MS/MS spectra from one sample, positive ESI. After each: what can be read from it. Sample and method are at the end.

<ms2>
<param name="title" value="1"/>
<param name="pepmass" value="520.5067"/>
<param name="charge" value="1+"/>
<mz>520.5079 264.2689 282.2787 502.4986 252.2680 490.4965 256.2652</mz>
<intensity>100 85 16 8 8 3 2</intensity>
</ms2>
The ion is C34H66NO2+. Class: Sphingolipids. Retention time: 6.8 min.
Peak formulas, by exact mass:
- 520.5079 = C34H66NO2+ (precursor)
- 502.4986 = C34H64NO+ (loss of H2O)
- 282.2787 = C18H36NO+
- 264.2689 = C18H34N+
- 252.2680 = C17H34N+

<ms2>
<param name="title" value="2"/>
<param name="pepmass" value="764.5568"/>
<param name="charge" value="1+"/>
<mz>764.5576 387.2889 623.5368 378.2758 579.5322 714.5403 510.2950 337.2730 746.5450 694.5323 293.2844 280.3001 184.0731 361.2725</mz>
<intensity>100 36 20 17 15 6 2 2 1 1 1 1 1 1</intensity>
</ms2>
Ion C44H79NO7P+, likely [M+H]+ of C44H78NO7P; structure open. Retention time: 7.0 min.
Peak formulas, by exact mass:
- 764.5576 = C44H79NO7P+ (precursor)
- 714.5403 = C40H77NO7P+ (loss of C4H2)
- 579.5322 = C37H71O4+
- 510.2950 = C27H45NO6P+
- 387.2889 = C25H39O3+
- 378.2758 = C19H41NO4P+
- 337.2730 = C21H37O3+

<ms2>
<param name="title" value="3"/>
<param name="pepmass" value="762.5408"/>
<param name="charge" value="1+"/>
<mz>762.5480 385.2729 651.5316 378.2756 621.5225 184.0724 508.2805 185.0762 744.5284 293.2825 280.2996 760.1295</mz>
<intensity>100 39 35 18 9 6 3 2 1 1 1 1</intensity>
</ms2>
The ion is C44H77NO7P+. Retention time: 6.9 min.
Peak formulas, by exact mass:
- 762.5480 = C44H77NO7P+ (precursor)
- 508.2805 = C27H43NO6P+
- 378.2756 = C19H41NO4P+
- 184.0724 = C5H15NO4P+

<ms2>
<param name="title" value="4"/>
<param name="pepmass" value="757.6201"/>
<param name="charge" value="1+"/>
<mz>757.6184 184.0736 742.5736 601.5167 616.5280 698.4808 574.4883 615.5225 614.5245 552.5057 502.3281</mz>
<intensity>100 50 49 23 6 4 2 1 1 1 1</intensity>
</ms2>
SM 38:2;O2, C43H85N2O6P, [M+H]+; sphingomyelin by its class-specific fragments. Retention time: 6.6 min.
Peak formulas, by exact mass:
- 757.6184 = C43H86N2O6P+ (precursor)
- 184.0736 = C5H15NO4P+

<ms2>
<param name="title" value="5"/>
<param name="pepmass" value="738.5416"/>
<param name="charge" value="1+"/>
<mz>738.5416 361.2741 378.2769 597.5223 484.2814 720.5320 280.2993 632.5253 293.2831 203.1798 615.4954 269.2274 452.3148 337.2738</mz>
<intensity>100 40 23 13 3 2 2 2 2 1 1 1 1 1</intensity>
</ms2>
The ion is C42H77NO7P+. Class: Glycerophospholipids. Retention time: 6.9 min.
Peak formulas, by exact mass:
- 738.5416 = C42H77NO7P+ (precursor)
- 720.5320 = C42H75NO6P+ (loss of H2O)
- 597.5223 = C40H69O3+
- 484.2814 = C25H43NO6P+
- 361.2741 = C23H37O3+
- 280.2993 = C19H38N+

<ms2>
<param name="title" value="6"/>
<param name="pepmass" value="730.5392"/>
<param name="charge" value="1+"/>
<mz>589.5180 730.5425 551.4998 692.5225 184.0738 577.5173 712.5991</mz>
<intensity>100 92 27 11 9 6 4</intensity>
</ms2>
The ion is C40H77NO8P+. Class: Glycerophospholipids. Retention time: 6.7 min.
Peak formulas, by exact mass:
- 730.5425 = C40H77NO8P+ (precursor)
- 692.5225 = C37H75NO8P+ (loss of C3H2)
- 589.5180 = C38H69O4+
- 577.5173 = C37H69O4+
- 551.4998 = C35H67O4+
- 184.0738 = C5H15NO4P+

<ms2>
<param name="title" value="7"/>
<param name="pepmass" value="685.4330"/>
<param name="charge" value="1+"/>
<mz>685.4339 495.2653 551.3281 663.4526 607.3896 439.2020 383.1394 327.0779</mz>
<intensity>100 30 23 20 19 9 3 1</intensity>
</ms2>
The ion is C42H63NaO4P+. Retention time: 7.6 min.
Peak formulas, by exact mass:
- 685.4339 = C42H63NaO4P+ (precursor)
- 607.3896 = C36H57NaO4P+ (loss of C6H6)

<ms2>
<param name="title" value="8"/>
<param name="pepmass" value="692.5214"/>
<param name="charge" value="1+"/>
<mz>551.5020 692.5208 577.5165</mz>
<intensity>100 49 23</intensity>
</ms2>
Lipid: PE 32:0 (C37H74NO8P, [M+H]+). Only the total of carbons and double bonds is known. Retention time: 6.7 min.
Peak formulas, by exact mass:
- 692.5208 = C37H75NO8P+ (precursor)
- 551.5020 = C35H67O4+

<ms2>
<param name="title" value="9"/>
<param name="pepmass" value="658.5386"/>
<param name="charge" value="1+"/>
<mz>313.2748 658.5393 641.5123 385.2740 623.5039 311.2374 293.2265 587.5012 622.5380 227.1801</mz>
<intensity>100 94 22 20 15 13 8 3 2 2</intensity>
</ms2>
Head-group and chain ions give diacylglycerol: DG 16:0_22:6, C41H68O5, [M+NH4]+. Chain lengths come from the fragments; sn-positions and double-bond positions are open. Retention time: 7.4 min.
Peak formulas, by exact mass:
- 658.5393 = C41H72NO5+ (precursor)
- 641.5123 = C41H69O5+ (loss of NH3)
- 623.5039 = C41H67O4+ (loss of H2O + NH3)
- 385.2740 = C25H37O3+
- 313.2748 = C19H37O3+
- 311.2374 = C22H31O+
- 293.2265 = C22H29+

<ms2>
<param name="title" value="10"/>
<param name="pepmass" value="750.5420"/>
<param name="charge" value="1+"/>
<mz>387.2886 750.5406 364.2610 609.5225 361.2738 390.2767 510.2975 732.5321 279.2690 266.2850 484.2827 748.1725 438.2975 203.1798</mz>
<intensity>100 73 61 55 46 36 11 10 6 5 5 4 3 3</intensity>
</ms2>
Ion C43H77NO7P+, likely [M+H]+ of C43H76NO7P; structure open. Class: Glycerophospholipids. Retention time: 6.7 min.
Peak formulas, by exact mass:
- 750.5406 = C43H77NO7P+ (precursor)
- 732.5321 = C43H75NO6P+ (loss of H2O)
- 510.2975 = C27H45NO6P+
- 484.2827 = C25H43NO6P+
- 387.2886 = C25H39O3+
- 361.2738 = C23H37O3+
- 279.2690 = C19H35O+
- 266.2850 = C18H36N+

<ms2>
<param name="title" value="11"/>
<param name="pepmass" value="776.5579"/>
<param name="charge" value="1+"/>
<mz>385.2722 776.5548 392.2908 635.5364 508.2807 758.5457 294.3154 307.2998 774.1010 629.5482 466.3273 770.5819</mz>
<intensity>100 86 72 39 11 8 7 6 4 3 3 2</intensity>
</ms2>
The ion is C45H79NO7P+. Retention time: 7.2 min.
Peak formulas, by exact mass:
- 776.5548 = C45H79NO7P+ (precursor)
- 758.5457 = C45H77NO6P+ (loss of H2O)
- 508.2807 = C27H43NO6P+
- 392.2908 = C20H43NO4P+
- 307.2998 = C21H39O+
- 294.3154 = C20H40N+

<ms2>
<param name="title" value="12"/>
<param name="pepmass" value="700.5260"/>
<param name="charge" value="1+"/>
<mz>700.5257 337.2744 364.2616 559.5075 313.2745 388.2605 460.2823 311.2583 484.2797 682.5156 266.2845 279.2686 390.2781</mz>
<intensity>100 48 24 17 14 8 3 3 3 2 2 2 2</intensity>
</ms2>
The ion is C39H75NO7P+. Class: Glycerophospholipids. Retention time: 6.7 min.
Peak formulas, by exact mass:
- 700.5257 = C39H75NO7P+ (precursor)
- 682.5156 = C39H73NO6P+ (loss of H2O)
- 559.5075 = C37H67O3+
- 460.2823 = C23H43NO6P+
- 388.2605 = C20H39NO4P+
- 337.2744 = C21H37O3+
- 313.2745 = C19H37O3+
- 311.2583 = C19H35O3+

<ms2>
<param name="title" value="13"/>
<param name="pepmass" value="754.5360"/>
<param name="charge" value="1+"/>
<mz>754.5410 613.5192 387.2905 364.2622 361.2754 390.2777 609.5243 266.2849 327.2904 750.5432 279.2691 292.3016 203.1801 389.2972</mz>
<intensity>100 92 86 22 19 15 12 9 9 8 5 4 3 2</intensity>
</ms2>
PE 37:4, C42H76NO8P, [M+H]+; phosphatidylethanolamine by its class-specific fragments. Retention time: 6.7 min.
Peak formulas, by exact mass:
- 754.5410 = C42H77NO8P+ (precursor)
- 613.5192 = C40H69O4+
- 387.2905 = C25H39O3+
- 361.2754 = C23H37O3+
- 327.2904 = C20H39O3+
- 292.3016 = C20H38N+
- 279.2691 = C19H35O+
- 266.2849 = C18H36N+

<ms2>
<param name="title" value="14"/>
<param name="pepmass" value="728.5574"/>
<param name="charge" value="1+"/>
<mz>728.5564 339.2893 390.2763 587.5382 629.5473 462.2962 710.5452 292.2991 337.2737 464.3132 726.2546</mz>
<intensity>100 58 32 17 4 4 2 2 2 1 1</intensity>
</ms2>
The ion is C41H79NO7P+. Retention time: 7.2 min.
Peak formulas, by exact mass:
- 728.5564 = C41H79NO7P+ (precursor)
- 710.5452 = C41H77NO6P+ (loss of H2O)
- 629.5473 = C41H73O4+ (loss of H6NO3P)
- 587.5382 = C39H71O3+
- 462.2962 = C23H45NO6P+
- 390.2763 = C20H41NO4P+
- 339.2893 = C21H39O3+

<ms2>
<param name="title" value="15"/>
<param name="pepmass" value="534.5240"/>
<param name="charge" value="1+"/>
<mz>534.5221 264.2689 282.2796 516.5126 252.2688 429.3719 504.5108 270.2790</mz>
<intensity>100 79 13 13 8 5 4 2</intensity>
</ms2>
The ion is C35H68NO2+. Retention time: 7.1 min.
Peak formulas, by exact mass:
- 534.5221 = C35H68NO2+ (precursor)
- 516.5126 = C35H66NO+ (loss of H2O)
- 504.5108 = C34H66NO+ (loss of CH2O)
- 282.2796 = C18H36NO+
- 264.2689 = C18H34N+
- 252.2688 = C17H34N+

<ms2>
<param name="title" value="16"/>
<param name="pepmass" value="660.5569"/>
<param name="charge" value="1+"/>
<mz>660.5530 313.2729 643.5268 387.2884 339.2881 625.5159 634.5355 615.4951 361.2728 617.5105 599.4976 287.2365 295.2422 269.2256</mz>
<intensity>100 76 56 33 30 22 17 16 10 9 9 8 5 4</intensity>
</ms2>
Fragments are those of a diacylglycerol. Mass fits DG 38:5, C41H70O5, as [M+NH4]+. Retention time: 7.5 min.
Peak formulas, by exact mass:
- 660.5530 = C41H74NO5+ (precursor)
- 643.5268 = C41H71O5+ (loss of NH3)
- 625.5159 = C41H69O4+ (loss of H2O + NH3)
- 617.5105 = C39H69O5+ (loss of C2H5N)
- 615.4951 = C39H67O5+ (loss of C2H7N)
- 387.2884 = C25H39O3+
- 361.2728 = C23H37O3+
- 339.2881 = C21H39O3+
- 313.2729 = C19H37O3+
- 295.2422 = C22H31+
- 287.2365 = C20H31O+
- 269.2256 = C20H29+

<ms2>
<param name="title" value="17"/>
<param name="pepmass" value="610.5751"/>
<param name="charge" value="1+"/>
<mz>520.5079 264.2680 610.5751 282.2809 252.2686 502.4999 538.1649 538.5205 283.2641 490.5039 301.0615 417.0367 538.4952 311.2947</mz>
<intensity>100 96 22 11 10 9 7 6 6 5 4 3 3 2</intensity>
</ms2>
Lipid Cer 38:1;O3 (C38H75NO4, [M+H]+); chains and positions are not fixed. Retention time: 6.8 min.
Peak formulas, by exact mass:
- 610.5751 = C38H76NO4+ (precursor)
- 538.5205 = C34H68NO3+ (loss of C4H8O)
- 520.5079 = C34H66NO2+ (loss of C4H10O2)
- 283.2641 = C18H35O2+
- 282.2809 = C18H36NO+
- 264.2680 = C18H34N+
- 252.2686 = C17H34N+

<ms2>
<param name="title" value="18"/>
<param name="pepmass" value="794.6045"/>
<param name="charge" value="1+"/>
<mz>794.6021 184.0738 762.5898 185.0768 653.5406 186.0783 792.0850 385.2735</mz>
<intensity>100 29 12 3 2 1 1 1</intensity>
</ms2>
Lipid: PC O-38:5 (C46H84NO7P, [M+H]+). Retention time: 6.7 min.
Peak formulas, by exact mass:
- 794.6021 = C46H85NO7P+ (precursor)
- 184.0738 = C5H15NO4P+

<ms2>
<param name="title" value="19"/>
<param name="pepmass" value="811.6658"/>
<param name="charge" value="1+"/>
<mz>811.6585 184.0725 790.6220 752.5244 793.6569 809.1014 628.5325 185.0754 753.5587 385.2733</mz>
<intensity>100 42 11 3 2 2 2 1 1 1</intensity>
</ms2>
sphingomyelin; SM 42:3;O2; C47H91N2O6P; [M+H]+. Retention time: 7.3 min.
Peak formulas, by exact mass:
- 793.6569 = C47H90N2O5P+ (loss of H2O)
- 184.0725 = C5H15NO4P+

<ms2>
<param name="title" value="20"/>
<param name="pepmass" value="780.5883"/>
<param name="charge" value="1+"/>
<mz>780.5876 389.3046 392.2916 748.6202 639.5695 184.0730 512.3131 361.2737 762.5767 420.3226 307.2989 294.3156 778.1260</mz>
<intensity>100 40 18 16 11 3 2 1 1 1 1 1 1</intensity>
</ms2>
The ion is C45H83NO7P+. Retention time: 7.7 min.
Peak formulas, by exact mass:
- 780.5876 = C45H83NO7P+ (precursor)
- 639.5695 = C43H75O3+
- 512.3131 = C27H47NO6P+
- 392.2916 = C20H43NO4P+
- 389.3046 = C25H41O3+
- 184.0730 = C5H15NO4P+

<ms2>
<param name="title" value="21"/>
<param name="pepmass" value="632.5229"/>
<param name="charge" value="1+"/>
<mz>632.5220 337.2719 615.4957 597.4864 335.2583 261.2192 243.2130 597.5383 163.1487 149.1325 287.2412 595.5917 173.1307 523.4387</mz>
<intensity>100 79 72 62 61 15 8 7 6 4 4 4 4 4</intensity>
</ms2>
Ion C39H70NO5+, likely [M+NH4]+ of C39H66O5; structure open. Retention time: 6.9 min.
Peak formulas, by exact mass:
- 632.5220 = C39H70NO5+ (precursor)
- 615.4957 = C39H67O5+ (loss of NH3)
- 597.4864 = C39H65O4+ (loss of H2O + NH3)
- 523.4387 = C32H59O5+
- 337.2719 = C21H37O3+
- 335.2583 = C21H35O3+
- 163.1487 = C12H19+
- 149.1325 = C11H17+

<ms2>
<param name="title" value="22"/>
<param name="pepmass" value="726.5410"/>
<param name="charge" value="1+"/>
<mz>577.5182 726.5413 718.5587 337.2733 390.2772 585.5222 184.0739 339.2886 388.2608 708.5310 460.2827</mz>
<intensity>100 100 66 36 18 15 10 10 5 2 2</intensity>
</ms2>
The ion is C41H77NO7P+. Retention time: 6.8 min.
Peak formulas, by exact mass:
- 726.5413 = C41H77NO7P+ (precursor)
- 585.5222 = C39H69O3+
- 577.5182 = C37H69O4+
- 339.2886 = C21H39O3+
- 337.2733 = C21H37O3+
- 184.0739 = C5H15NO4P+

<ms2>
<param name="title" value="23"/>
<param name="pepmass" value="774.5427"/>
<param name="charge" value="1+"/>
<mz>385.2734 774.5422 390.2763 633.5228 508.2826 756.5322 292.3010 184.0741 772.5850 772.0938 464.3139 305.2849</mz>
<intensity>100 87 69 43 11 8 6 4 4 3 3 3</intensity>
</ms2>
The ion is C45H77NO7P+. Class: Glycerophospholipids. Retention time: 6.6 min.
Peak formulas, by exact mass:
- 774.5422 = C45H77NO7P+ (precursor)
- 756.5322 = C45H75NO6P+ (loss of H2O)
- 508.2826 = C27H43NO6P+
- 390.2763 = C20H41NO4P+
- 292.3010 = C20H38N+
- 184.0741 = C5H15NO4P+

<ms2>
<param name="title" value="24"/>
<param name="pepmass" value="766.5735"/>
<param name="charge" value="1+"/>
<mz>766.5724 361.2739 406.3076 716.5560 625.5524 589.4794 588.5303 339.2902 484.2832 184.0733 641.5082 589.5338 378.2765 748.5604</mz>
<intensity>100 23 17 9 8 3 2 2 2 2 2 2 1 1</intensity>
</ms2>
The ion is C44H81NO7P+. Retention time: 7.5 min.
Peak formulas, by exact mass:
- 766.5724 = C44H81NO7P+ (precursor)
- 748.5604 = C44H79NO6P+ (loss of H2O)
- 716.5560 = C40H79NO7P+ (loss of C4H2)
- 641.5082 = C41H70O3P+
- 625.5524 = C42H73O3+
- 484.2832 = C25H43NO6P+
- 406.3076 = C21H45NO4P+
- 378.2765 = C19H41NO4P+
- 361.2739 = C23H37O3+
- 339.2902 = C21H39O3+
- 184.0733 = C5H15NO4P+

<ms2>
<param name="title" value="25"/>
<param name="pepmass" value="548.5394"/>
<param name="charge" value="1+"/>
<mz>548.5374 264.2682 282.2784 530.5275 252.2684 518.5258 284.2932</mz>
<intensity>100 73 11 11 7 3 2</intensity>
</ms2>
The ion is C36H70NO2+. Retention time: 7.4 min.
Peak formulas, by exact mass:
- 548.5374 = C36H70NO2+ (precursor)
- 530.5275 = C36H68NO+ (loss of H2O)
- 282.2784 = C18H36NO+
- 264.2682 = C18H34N+
- 252.2684 = C17H34N+

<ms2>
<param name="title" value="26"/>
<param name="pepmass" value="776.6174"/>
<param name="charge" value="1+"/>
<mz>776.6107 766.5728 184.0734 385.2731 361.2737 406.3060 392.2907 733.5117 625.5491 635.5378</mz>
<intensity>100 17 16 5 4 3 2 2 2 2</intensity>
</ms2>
Fragments are those of a phosphatidylcholine. Mass fits PC 35:0, C43H86NO8P, as [M+H]+. Only the total of carbons and double bonds is known. Retention time: 7.5 min.
Peak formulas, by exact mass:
- 776.6107 = C43H87NO8P+ (precursor)
- 635.5378 = C36H76O6P+
- 406.3060 = C21H45NO4P+
- 392.2907 = C20H43NO4P+
- 361.2737 = C23H37O3+
- 184.0734 = C5H15NO4P+

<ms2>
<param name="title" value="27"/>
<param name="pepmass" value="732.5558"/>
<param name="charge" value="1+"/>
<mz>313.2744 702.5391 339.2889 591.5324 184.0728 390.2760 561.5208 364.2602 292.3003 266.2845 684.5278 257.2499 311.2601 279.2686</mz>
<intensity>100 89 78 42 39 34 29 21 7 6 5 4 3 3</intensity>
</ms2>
The ion is C40H79NO8P+. Retention time: 7.1 min.
Peak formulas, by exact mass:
- 702.5391 = C39H77NO7P+ (loss of CH2O)
- 591.5324 = C38H71O4+
- 561.5208 = C37H69O3+
- 390.2760 = C20H41NO4P+
- 364.2602 = C18H39NO4P+
- 339.2889 = C21H39O3+
- 313.2744 = C19H37O3+
- 292.3003 = C20H38N+
- 266.2845 = C18H36N+
- 184.0728 = C5H15NO4P+

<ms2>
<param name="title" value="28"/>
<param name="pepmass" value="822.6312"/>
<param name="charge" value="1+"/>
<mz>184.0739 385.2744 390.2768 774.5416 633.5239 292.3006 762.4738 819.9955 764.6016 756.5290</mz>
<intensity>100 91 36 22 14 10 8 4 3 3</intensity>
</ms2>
[M+H]+ of PC O-40:5, C48H88NO7P (rule-based lipid annotation). Retention time: 6.6 min.
Peak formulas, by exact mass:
- 633.5239 = C36H74O6P+
- 385.2744 = C25H37O3+
- 292.3006 = C20H38N+
- 184.0739 = C5H15NO4P+

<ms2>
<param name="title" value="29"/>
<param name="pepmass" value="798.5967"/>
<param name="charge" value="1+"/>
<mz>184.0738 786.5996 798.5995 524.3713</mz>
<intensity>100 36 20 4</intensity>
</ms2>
The ion is C45H85NO8P+. Retention time: 6.8 min.
Peak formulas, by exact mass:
- 798.5995 = C45H85NO8P+ (precursor)
- 184.0738 = C5H15NO4P+

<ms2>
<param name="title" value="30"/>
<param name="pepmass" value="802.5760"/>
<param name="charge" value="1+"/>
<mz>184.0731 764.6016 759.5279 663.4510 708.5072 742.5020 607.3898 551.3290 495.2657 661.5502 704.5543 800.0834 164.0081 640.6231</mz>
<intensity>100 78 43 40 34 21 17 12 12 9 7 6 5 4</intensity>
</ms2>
Formula only (level 4): ion C47H81NO7P+; adduct uncertain. Retention time: 7.6 min.
Peak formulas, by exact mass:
- 759.5279 = C45H76O7P+ (loss of C2H5N)
- 184.0731 = C5H15NO4P+

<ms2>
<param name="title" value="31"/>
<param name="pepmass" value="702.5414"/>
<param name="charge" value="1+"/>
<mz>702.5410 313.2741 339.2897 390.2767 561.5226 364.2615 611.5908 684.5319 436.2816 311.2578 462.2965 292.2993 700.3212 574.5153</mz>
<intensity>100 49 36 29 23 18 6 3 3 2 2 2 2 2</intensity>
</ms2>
The ion is C39H77NO7P+. Class: Glycerophospholipids. Possibly an in-source product of scan 27. Retention time: 7.1 min.
Peak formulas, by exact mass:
- 702.5410 = C39H77NO7P+ (precursor)
- 684.5319 = C39H75NO6P+ (loss of H2O)
- 561.5226 = C37H69O3+
- 462.2965 = C23H45NO6P+
- 436.2816 = C21H43NO6P+
- 390.2767 = C20H41NO4P+
- 339.2897 = C21H39O3+
- 313.2741 = C19H37O3+
- 311.2578 = C19H35O3+

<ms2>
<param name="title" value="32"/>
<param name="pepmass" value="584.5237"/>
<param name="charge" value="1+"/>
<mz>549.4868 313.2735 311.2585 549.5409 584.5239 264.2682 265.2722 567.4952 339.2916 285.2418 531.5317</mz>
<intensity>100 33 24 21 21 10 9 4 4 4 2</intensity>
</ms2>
Lipid: DG 16:0_16:1 (C35H66O5, [M+NH4]+). Chain lengths come from the fragments; sn-positions and double-bond positions are open. Retention time: 7.5 min.
Peak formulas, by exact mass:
- 584.5239 = C35H70NO5+ (precursor)
- 567.4952 = C35H67O5+ (loss of NH3)
- 549.4868 = C35H65O4+ (loss of H2O + NH3)
- 339.2916 = C21H39O3+
- 313.2735 = C19H37O3+
- 311.2585 = C19H35O3+
- 285.2418 = C17H33O3+
- 264.2682 = C18H34N+

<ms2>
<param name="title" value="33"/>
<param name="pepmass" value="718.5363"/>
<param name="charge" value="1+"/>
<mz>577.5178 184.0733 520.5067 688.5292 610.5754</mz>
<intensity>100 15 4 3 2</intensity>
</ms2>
The ion is C39H77NO8P+. Retention time: 6.8 min.
Peak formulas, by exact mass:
- 577.5178 = C37H69O4+
- 520.5067 = C34H66NO2+
- 184.0733 = C5H15NO4P+

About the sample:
Organism or sample type: Rattus norvegicus
Preparation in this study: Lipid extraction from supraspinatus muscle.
Run details: time: 60 days after surgery; setting: left shoulder; material: supraspinatus muscle; health: rotator cuff tear
Dataset: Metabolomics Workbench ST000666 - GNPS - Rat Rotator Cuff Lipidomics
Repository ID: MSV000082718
